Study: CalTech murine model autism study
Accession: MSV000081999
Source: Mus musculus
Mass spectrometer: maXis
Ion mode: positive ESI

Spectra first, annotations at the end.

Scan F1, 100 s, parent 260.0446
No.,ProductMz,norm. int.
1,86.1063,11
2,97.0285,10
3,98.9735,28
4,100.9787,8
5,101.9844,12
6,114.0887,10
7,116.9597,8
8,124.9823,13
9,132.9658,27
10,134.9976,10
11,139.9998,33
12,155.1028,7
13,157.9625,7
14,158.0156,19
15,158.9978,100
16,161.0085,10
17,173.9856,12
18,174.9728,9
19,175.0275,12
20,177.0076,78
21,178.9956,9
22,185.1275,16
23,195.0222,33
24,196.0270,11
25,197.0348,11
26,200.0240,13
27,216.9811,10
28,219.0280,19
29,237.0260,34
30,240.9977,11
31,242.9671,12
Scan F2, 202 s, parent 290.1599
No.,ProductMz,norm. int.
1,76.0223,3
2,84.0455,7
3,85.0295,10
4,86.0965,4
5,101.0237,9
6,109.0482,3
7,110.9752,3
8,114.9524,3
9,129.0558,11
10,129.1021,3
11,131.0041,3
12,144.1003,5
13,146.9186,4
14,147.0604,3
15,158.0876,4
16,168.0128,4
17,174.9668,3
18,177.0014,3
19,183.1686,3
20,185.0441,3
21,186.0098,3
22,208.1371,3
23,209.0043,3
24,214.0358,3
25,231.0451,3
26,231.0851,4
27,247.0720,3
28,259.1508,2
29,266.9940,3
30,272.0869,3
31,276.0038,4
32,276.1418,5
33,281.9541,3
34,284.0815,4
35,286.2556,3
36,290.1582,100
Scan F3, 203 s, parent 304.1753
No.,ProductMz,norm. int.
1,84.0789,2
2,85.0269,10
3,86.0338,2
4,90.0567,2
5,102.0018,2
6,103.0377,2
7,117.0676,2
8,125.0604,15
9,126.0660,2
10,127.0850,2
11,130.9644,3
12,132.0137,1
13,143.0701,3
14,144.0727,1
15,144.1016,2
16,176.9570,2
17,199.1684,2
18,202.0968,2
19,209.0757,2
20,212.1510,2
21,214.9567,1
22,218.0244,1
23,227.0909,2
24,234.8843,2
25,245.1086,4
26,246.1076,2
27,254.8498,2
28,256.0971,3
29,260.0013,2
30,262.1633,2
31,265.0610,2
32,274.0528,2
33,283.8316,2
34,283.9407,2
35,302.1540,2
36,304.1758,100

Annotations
F1 (260.0446): No confident match or formula.
F2 (290.1599): Level 3: CAR 6:1;O2 | C13H23NO6 | [M+H]+.
F3 (304.1753): Main product ions: 143.0701 C7H11O3+, 125.0604 C7H9O2+. Lipid: CAR 7:1;O2 (C14H25NO6, [M+H]+).
